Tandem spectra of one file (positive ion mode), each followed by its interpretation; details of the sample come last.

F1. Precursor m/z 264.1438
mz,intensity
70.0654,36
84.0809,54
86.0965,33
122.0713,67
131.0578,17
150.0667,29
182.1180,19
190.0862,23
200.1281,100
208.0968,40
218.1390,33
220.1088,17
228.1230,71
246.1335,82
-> Likely formula C11H21NO6 ([M+H]+, ion C11H22NO6+). Class: Carboxylic acids and derivatives. Estimated probability 0.89. Observed at 0.4 min.
Structure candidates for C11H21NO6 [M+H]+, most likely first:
13% CC(C)CC(NCC(=O)C(O)C(O)CO)C(=O)O
87% other
Peak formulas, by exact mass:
70.0654 C4H8N+ loss of C7H14O6
84.0809 C5H10N+ loss of C6H12O6
86.0965 C5H12N+ loss of C6H10O6
150.0667 C9H10O2+•
182.1180 C10H16NO2+ loss of CH6O4
200.1281 C10H18NO3+ loss of CH2O2 + H2O
218.1390 C10H20NO4+ loss of CH2O2
228.1230 C11H18NO4+ loss of 2 H2O
246.1335 C11H20NO5+ loss of H2O

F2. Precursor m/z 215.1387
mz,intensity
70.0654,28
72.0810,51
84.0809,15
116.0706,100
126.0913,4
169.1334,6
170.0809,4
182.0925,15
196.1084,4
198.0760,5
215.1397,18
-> C10H18N2O3, [M+H]+: Valylproline or an isomer (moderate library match). CC(C)C(N)C(=O)N1CCCC1C(=O)O. Class: Carboxylic acids and derivatives. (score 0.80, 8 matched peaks). Observed at 0.4 min.
Peak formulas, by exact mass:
70.0654 C4H8N+ loss of C6H11NO3
72.0810 C4H10N+ loss of C6H9NO3
84.0809 C5H10N+ loss of C5H9NO3
116.0706 C5H10NO2+ loss of C5H9NO
170.0809 C8H12NO3+ loss of C2H7N
215.1397 precursor

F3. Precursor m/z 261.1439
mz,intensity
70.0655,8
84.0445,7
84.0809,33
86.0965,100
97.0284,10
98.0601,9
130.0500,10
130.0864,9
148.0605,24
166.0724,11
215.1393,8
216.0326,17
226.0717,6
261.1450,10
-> [M+H]+ of C11H20N2O5. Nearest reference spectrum Leu-Glu, CC(C)CC(N)C(=O)NC(CCC(=O)O)C(=O)O; the fit is partial, so an isomer is as likely. Class: Organic acids and derivatives > Carboxylic acids and derivatives. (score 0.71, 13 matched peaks). Observed at 0.4 min.
Peak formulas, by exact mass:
70.0655 C4H8N+ loss of C7H13NO5
84.0445 C4H6NO+ loss of C7H15NO4
84.0809 C5H10N+ loss of C6H11NO5
86.0965 C5H12N+ loss of C6H9NO5
130.0500 C5H8NO3+ loss of C6H13NO2
130.0864 C6H12NO2+ loss of C5H9NO3
148.0605 C5H10NO4+ loss of C6H11NO
215.1393 C10H19N2O3+ loss of CH2O2
261.1450 precursor

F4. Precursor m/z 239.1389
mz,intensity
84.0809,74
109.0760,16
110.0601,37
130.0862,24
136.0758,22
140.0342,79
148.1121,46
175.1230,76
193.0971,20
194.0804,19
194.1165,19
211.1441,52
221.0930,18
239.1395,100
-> Tentative composition C12H19N2O3+. Estimated probability 0.78. Observed at 0.4 min.
Peak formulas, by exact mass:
84.0809 C5H10N+ loss of C7H9NO3
109.0760 C6H9N2+ loss of C6H10O3
110.0601 C6H8NO+ loss of C6H11NO2
130.0862 C6H12NO2+ loss of C6H7NO
136.0758 C8H10NO+ loss of C4H9NO2
140.0342 C6H6NO3+ loss of C6H13N
148.1121 C10H14N+ loss of C2H5NO3
175.1230 C11H15N2+ loss of CH2O2 + H2O
193.0971 C10H13N2O2+ loss of C2H6O
194.0804 C10H12NO3+ loss of C2H7N
211.1441 C11H19N2O2+ loss of CO
239.1395 precursor

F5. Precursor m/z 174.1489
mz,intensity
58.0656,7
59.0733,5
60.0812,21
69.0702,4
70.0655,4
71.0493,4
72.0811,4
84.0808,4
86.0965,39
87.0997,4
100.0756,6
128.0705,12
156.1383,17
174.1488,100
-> Ion formula C9H20NO2+; adduct and structure open. Estimated probability 0.99. Observed at 0.4 min.
Peak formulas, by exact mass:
58.0656 C3H8N+ loss of C6H12O2
60.0812 C3H10N+ loss of C6H10O2
69.0702 C5H9+ loss of C4H11NO2
70.0655 C4H8N+ loss of C5H12O2
71.0493 C4H7O+ loss of C5H13NO
72.0811 C4H10N+ loss of C5H10O2
84.0808 C5H10N+ loss of C4H10O2
86.0965 C5H12N+ loss of C4H8O2
100.0756 C5H10NO+ loss of C4H10O
156.1383 C9H18NO+ loss of H2O
174.1488 precursor

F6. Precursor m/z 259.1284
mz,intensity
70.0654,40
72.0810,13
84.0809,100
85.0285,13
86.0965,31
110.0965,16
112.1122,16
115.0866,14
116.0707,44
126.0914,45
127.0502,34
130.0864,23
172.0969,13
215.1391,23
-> Likely formula C11H18N2O5 ([M+H]+, ion C11H19N2O5+). Class: Carboxylic acids and derivatives. Estimated probability 0.88. Observed at 0.4 min.
Peak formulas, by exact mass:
70.0654 C4H8N+ loss of C7H11NO5
72.0810 C4H10N+ loss of C7H9NO5
84.0809 C5H10N+ loss of C6H9NO5
85.0285 C4H5O2+ loss of C7H14N2O3
86.0965 C5H12N+ loss of C6H7NO5
110.0965 C7H12N+ loss of C4H7NO5
112.1122 C7H14N+ loss of C4H5NO5
115.0866 C5H11N2O+ loss of C6H8O4
116.0707 C5H10NO2+ loss of C6H9NO3
126.0914 C7H12NO+ loss of C4H7NO4
127.0502 C5H7N2O2+ loss of C6H12O3
130.0864 C6H12NO2+ loss of C5H7NO3
172.0969 C8H14NO3+ loss of C3H5NO2
215.1391 C10H19N2O3+ loss of CO2

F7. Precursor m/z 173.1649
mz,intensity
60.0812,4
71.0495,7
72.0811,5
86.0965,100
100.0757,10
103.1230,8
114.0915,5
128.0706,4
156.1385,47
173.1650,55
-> Likely formula C9H20N2O ([M+H]+, ion C9H21N2O+). Class: Carboximidic acids and derivatives. Estimated probability 0.98. Observed at 0.5 min.
Peak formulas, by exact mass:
60.0812 C3H10N+ loss of C6H11NO
71.0495 C4H7O+ loss of C5H14N2
72.0811 C4H10N+ loss of C5H11NO
86.0965 C5H12N+ loss of C4H9NO
100.0757 C5H10NO+ loss of C4H11N
103.1230 C5H15N2+ loss of C4H6O
114.0915 C6H12NO+ loss of C3H9N
156.1385 C9H18NO+ loss of NH3
173.1650 precursor

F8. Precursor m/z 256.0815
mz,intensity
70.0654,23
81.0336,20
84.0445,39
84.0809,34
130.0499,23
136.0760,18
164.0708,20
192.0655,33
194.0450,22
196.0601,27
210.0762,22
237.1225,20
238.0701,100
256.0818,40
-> Ion formula C11H14NO6+; adduct and structure open. Estimated probability 1.00. Observed at 0.5 min.
Peak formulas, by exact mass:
70.0654 C4H8N+ loss of C7H6O6
81.0336 C5H5O+ loss of C6H9NO5
84.0445 C4H6NO+ loss of C7H8O5
84.0809 C5H10N+ loss of C6H4O6
130.0499 C5H8NO3+ loss of C6H6O3
136.0760 C8H10NO+ loss of C3H4O5
164.0708 C9H10NO2+ loss of C2H4O4
192.0655 C10H10NO3+ loss of CH2O2 + H2O
194.0450 C9H8NO4+ loss of C2H6O2
196.0601 C9H10NO4+ loss of C2H4O2
210.0762 C10H12NO4+ loss of CH2O2
238.0701 C11H12NO5+ loss of H2O
256.0818 precursor

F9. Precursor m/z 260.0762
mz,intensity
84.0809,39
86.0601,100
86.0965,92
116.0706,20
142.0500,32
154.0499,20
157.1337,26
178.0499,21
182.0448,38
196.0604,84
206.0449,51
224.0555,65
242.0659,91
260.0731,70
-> Not annotated. Observed at 0.5 min.

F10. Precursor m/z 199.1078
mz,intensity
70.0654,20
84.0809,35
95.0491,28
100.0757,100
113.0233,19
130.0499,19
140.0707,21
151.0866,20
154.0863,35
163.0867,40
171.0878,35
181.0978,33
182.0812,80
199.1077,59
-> Ion formula C9H15N2O3+; adduct and structure open. Estimated probability 0.97. Observed at 0.5 min.
Peak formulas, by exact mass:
70.0654 C4H8N+ loss of C5H7NO3
84.0809 C5H10N+ loss of C4H5NO3
95.0491 C6H7O+ loss of C3H8N2O2
100.0757 C5H10NO+ loss of C4H5NO2
113.0233 C5H5O3+ loss of C4H10N2
130.0499 C5H8NO3+ loss of C4H7N
140.0707 C7H10NO2+ loss of C2H5NO
151.0866 C8H11N2O+ loss of CH4O2
154.0863 C8H12NO2+ loss of CH3NO
163.0867 C9H11N2O+ loss of 2 H2O
181.0978 C9H13N2O2+ loss of H2O
182.0812 C9H12NO3+ loss of NH3
199.1077 precursor

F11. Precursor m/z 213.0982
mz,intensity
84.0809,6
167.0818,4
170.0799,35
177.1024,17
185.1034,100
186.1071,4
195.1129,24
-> Likely formula C8H12N4O3 ([M+H]+, ion C8H13N4O3+). Class: Diazines. Estimated probability 0.93. Observed at 0.5 min.
Structure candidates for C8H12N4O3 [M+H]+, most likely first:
42% CN(C=O)c1c(N)n(C)c(=O)n(C)c1=O
3% COc1nc(N)nc(OC)c1N(C)C=O (in silico)
55% other
Peak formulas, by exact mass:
84.0809 C5H10N+ loss of C3H3N3O3
170.0799 C6H10N4O2+•
185.1034 C7H13N4O2+ loss of CO

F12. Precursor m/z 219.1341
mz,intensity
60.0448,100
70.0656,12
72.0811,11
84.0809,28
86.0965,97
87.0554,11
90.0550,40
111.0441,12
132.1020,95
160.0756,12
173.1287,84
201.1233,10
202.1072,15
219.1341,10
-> Formula C9H18N2O4, ion [M+H]+. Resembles Serylleucine (CC(C)CC(NC(=O)C(N)CO)C(=O)O) but not peak for peak; possibly an isomer. The isomer Ser-Ile (CCC(C)C(NC(=O)C(N)CO)C(=O)O) fits about as well. (Organic acids and derivatives / Carboxylic acids and derivatives). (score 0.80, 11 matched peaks). Observed at 0.5 min.
Peak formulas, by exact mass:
60.0448 C2H6NO+ loss of C7H13NO3
70.0656 C4H8N+ loss of C5H11NO4
72.0811 C4H10N+ loss of C5H9NO4
86.0965 C5H12N+ loss of C4H7NO4
87.0554 C3H7N2O+ loss of C6H12O3
90.0550 C3H8NO2+ loss of C6H11NO2
132.1020 C6H14NO2+ loss of C3H5NO2
173.1287 C8H17N2O2+ loss of CH2O2
201.1233 C9H17N2O3+ loss of H2O
202.1072 C9H16NO4+ loss of NH3
219.1341 precursor

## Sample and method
Sample origin: Homo sapiens
Acquired on: Q Exactive
Material: stool
Method: C18 RP UHPLC positive, Q Exactive
Treatment: stored dry (no buffer)
Project: Neurogerm Core buffer-stored samples.
